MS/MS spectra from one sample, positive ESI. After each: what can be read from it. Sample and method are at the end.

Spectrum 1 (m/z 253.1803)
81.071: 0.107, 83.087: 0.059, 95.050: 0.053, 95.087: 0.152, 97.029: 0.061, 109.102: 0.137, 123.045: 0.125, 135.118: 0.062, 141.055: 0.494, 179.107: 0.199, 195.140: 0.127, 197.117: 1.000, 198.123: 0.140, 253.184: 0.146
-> Peaks explained: 197.117 C11H17O3+, 179.107 C11H15O2+, 141.055 C7H9O3+, 81.071 C6H9+. C15H25O3+; most likely C15H24O3 as [M+H]+. No structure assigned. It comes off at 5.0 min.

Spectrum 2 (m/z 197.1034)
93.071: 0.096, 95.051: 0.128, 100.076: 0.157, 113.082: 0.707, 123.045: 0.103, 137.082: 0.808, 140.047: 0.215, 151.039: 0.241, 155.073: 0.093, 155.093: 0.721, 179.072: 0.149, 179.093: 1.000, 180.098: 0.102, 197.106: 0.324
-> C8H13N4O2+; most likely C8H12N4O2 as [M+H]+. No structure assigned. It comes off at 4.3 min.

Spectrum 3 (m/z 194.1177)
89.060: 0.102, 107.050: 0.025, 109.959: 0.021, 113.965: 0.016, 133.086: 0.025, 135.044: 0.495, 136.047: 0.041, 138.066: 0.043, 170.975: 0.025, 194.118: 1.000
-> The ion is C11H16NO2+. It comes off at 2.0 min.

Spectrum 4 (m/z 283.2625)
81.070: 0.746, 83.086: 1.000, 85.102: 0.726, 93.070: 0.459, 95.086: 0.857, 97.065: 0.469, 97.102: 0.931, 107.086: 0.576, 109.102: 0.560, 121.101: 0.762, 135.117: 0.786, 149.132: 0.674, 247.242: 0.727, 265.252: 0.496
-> Fragments: 135.117 C10H15+, 121.101 C9H13+, 97.102 C7H13+, 95.086 C7H11+, 83.086 C6H11+, 81.070 C6H9+. The ion is C18H35O2+. It comes off at 5.4 min.

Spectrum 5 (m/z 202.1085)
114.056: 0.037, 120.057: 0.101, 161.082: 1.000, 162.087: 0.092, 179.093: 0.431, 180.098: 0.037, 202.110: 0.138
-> The ion is C10H12N5+. It comes off at 0.2 min.

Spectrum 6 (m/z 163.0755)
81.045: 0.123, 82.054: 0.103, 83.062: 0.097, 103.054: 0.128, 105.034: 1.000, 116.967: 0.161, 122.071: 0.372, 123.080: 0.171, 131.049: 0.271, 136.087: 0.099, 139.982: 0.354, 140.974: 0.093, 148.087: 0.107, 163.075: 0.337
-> The ion is C10H11O2+. It comes off at 4.6 min.
Structure candidates for C10H10O2 [M+H]+, most likely first: Benzoylacetone, CC(=O)CC(=O)c1ccccc1 (10%); Allyl benzoate, C=CCOC(=O)c1ccccc1 (6%); none of these (84%)

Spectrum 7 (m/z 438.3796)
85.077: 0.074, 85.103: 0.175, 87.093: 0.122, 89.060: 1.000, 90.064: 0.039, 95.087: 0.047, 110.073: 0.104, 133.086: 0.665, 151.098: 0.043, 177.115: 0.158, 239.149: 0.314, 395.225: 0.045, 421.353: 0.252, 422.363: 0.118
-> Assigned ions: 421.353 C23H49O6+, 239.149 C10H23O6+, 95.087 C7H11+. C23H52NO6+; most likely C23H48O6 as [M+NH4]+. No structure assigned. Class: Organooxygen compounds. It comes off at 5.7 min.
Structure candidates for C23H48O6 [M+NH4]+, most likely first: 2-[2-[2-[2-(2-tridecoxyethoxy)ethoxy]ethoxy]ethoxy]ethanol, CCCCCCCCCCCCCOCCOCCOCCOCCOCCO (30%); none of these (70%)

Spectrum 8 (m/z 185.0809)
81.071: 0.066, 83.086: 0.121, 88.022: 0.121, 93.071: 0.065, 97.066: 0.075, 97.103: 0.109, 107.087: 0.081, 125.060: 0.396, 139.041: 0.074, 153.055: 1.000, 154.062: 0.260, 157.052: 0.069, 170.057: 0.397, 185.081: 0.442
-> C9H13O4+; most likely C9H12O4 as [M+H]+. No structure assigned. It comes off at 0.1 min.

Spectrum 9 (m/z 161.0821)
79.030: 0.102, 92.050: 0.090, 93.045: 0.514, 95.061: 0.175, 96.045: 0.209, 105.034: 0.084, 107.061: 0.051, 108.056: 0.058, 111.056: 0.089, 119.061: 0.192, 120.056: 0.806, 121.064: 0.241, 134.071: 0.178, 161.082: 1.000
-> The ion is C8H9N4+. It comes off at 0.3 min.

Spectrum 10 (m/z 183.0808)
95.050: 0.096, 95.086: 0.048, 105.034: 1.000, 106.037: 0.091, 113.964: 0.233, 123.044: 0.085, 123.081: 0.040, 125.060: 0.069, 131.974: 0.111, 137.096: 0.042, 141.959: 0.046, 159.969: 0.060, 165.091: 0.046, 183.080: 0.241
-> Best structure, with high confidence: Benzophenone, O=C(c1ccccc1)c1ccccc1 (C13H10O, [M+H]+). Class: Benzene and substituted derivatives. It comes off at 4.9 min.
Structure candidates for C13H10O [M+H]+, most likely first: Benzophenone, O=C(c1ccccc1)c1ccccc1 (96%); none of these (4%)

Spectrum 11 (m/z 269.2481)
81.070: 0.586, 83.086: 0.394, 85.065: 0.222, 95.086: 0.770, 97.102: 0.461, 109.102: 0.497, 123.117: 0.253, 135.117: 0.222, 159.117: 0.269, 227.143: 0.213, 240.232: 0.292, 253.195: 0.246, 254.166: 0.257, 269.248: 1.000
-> The ion is C17H33O2+. It comes off at 5.6 min.

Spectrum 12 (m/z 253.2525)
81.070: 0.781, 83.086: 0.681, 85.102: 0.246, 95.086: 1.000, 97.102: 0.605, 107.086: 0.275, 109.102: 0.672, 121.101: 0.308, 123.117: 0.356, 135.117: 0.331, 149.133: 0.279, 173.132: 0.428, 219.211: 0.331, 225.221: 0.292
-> Fragments: 109.102 C8H13+, 95.086 C7H11+, 83.086 C6H11+, 81.070 C6H9+. The ion is C17H33O+. It comes off at 5.5 min.

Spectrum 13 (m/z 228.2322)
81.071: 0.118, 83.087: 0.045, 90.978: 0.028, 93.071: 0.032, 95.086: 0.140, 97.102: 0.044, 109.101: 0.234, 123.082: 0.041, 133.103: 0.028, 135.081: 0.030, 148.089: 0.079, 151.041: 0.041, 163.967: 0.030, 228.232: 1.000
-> Fragment formulas: 109.101 C8H13+, 97.102 C7H13+, 95.086 C7H11+, 93.071 C7H9+, 83.087 C6H11+, 81.071 C6H9+. The ion is C14H30NO+. It comes off at 5.2 min.

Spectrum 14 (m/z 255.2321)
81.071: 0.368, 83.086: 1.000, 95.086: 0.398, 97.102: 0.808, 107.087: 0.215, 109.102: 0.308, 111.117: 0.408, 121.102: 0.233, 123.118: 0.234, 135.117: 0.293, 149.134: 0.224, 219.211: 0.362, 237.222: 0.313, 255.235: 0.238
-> The ion is C16H31O2+. Class: Fatty Acyls. It comes off at 5.6 min.

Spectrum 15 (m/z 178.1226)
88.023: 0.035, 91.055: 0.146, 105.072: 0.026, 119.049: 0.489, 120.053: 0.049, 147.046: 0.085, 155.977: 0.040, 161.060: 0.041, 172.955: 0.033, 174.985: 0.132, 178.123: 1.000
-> The ion is C11H16NO+. It comes off at 1.3 min.

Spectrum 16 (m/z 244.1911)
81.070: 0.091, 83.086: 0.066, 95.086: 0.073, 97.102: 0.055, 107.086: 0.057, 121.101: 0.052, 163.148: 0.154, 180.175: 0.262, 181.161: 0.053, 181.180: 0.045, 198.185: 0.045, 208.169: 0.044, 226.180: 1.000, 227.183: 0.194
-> Fragments: 226.180 C13H24NO2+, 180.175 C12H22N+, 163.148 C12H19+. C13H26NO3+; most likely C13H25NO3 as [M+H]+. No structure assigned. Class: Fatty Acyls. It comes off at 3.8 min.
Structure candidates for C13H25NO3 [M+H]+, most likely first: 13-amino-13-oxotridecanoic acid, NC(=O)CCCCCCCCCCCC(=O)O (in silico) (21%); none of these (79%)

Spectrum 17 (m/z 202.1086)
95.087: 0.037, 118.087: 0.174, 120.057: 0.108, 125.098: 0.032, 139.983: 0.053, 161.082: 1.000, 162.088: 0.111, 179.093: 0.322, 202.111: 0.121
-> The ion is C10H12N5+. It comes off at 4.6 min.

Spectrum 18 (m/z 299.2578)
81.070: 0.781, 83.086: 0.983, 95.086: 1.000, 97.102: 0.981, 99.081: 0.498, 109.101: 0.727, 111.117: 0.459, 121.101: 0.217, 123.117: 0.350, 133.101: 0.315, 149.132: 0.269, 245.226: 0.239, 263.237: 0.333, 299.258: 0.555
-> Peaks explained: 97.102 C7H13+, 95.086 C7H11+, 83.086 C6H11+, 81.070 C6H9+. The ion is C18H35O3+. It comes off at 5.5 min.

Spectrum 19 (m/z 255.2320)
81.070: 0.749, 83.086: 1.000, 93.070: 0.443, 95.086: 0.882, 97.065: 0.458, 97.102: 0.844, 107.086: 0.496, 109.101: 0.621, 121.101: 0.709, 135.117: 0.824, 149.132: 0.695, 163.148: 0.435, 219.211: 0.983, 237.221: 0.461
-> Fragments: 219.211 C16H27+, 97.102 C7H13+, 95.086 C7H11+, 83.086 C6H11+. The ion is C16H31O2+. Class: Fatty Acyls. It comes off at 5.2 min.

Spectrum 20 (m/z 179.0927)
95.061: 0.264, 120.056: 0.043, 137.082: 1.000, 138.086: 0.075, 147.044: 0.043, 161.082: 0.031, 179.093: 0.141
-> Assigned ions: 137.082 C6H9N4+, 120.056 C6H6N3+, 95.061 C5H7N2+. The ion is C8H11N4O+. It comes off at 0.1 min.

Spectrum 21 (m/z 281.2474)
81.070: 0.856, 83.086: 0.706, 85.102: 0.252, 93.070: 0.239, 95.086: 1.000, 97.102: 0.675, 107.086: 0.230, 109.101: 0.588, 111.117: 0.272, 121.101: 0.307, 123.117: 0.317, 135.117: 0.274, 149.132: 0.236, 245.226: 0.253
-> The ion is C18H33O2+. It comes off at 5.6 min.

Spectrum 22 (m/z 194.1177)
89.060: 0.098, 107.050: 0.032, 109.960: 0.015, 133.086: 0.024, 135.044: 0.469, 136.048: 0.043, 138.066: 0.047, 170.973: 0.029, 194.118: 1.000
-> Fragments: 135.044 C8H7O2+, 107.050 C7H7O+. The ion is C11H16NO2+. It comes off at 1.1 min.

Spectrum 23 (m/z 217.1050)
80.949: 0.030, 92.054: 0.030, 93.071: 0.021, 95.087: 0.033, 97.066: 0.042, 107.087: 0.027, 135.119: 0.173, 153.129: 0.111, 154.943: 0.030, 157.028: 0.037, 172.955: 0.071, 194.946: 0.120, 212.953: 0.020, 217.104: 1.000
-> No confident match or formula. It comes off at 3.7 min.

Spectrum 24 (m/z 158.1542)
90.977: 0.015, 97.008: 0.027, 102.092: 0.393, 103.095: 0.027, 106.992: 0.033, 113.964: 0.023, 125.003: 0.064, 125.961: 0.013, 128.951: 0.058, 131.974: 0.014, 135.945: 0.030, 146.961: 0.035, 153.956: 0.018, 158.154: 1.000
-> C9H20NO+; most likely C9H19NO as [M+H]+. No structure assigned. It comes off at 4.0 min.

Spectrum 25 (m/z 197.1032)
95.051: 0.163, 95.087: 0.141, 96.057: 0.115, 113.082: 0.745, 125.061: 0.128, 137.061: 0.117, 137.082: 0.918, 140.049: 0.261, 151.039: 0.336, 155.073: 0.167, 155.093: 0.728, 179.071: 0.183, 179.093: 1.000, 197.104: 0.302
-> Assigned ions: 179.093 C8H11N4O+, 137.082 C6H9N4+, 113.082 C4H9N4+. C8H13N4O2+; most likely C8H12N4O2 as [M+H]+. No structure assigned. It comes off at 4.7 min.

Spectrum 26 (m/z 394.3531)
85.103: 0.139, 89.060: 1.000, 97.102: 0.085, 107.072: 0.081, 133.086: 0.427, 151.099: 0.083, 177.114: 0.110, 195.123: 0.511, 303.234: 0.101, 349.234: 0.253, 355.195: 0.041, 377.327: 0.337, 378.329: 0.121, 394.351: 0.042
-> C21H48NO5+; most likely C21H44O5 as [M+NH4]+. No structure assigned. Class: Organooxygen compounds. It comes off at 5.7 min.
Structure candidates for C21H44O5 [M+NH4]+, most likely first: 2-[2-[2-(2-tridecoxyethoxy)ethoxy]ethoxy]ethanol, CCCCCCCCCCCCCOCCOCCOCCOCCO (30%); 2-[2-[2-[2-(11-methyldodecoxy)ethoxy]ethoxy]ethoxy]ethanol, CC(C)CCCCCCCCCCOCCOCCOCCOCCO (5%); none of these (65%)

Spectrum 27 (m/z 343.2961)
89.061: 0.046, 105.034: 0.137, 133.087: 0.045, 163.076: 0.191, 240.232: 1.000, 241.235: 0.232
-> The ion is C19H39N2O3+. Class: Carboxylic acids and derivatives. It comes off at 4.2 min.

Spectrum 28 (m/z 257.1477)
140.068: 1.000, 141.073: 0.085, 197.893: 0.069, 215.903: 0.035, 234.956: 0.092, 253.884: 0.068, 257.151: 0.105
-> The ion is C10H22N2NaO4+. Class: Carboxylic acids and derivatives. It comes off at 0.6 min.

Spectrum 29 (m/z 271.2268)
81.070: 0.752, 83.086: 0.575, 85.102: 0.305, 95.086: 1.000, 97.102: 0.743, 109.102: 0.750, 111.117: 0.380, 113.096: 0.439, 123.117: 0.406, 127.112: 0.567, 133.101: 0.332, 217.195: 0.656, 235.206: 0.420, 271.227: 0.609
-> Peaks explained: 217.195 C16H25+, 109.102 C8H13+, 97.102 C7H13+, 95.086 C7H11+, 83.086 C6H11+, 81.070 C6H9+. C16H31O3+; most likely C16H30O3 as [M+H]+. No structure assigned. It comes off at 5.3 min.

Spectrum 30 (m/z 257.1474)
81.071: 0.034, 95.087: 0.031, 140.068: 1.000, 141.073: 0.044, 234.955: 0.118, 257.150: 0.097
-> The ion is C10H22N2NaO4+. Class: Carboxylic acids and derivatives. It comes off at 1.8 min.

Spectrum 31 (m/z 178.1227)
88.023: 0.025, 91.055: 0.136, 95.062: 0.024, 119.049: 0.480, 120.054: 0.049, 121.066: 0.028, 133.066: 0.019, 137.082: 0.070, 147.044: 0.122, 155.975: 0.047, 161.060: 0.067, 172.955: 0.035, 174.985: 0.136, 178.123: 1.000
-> Assigned ions: 119.049 C8H7O+, 91.055 C7H7+. The ion is C11H16NO+. It comes off at 0.7 min.

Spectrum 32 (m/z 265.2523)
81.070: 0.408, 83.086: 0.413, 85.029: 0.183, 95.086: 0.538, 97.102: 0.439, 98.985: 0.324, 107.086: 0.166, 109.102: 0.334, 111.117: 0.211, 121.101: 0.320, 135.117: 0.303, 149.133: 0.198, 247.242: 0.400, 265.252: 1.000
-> Fragment formulas: 247.242 C18H31+, 109.102 C8H13+, 97.102 C7H13+, 95.086 C7H11+, 83.086 C6H11+, 81.070 C6H9+. The ion is C18H33O+. It comes off at 5.6 min.

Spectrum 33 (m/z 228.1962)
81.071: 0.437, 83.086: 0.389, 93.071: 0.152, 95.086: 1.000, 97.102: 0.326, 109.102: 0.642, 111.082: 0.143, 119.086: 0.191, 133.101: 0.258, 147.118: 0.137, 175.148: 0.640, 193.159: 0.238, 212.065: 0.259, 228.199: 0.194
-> The ion is C13H26NO2+. Class: Fatty Acyls. It comes off at 4.1 min.

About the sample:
Listed for the study as a whole: Homo sapiens, environmental samples
Instrument: Orbitrap (Q-Exactive)
Preparation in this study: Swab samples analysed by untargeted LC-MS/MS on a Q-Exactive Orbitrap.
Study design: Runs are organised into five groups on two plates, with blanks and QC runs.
Material: swab
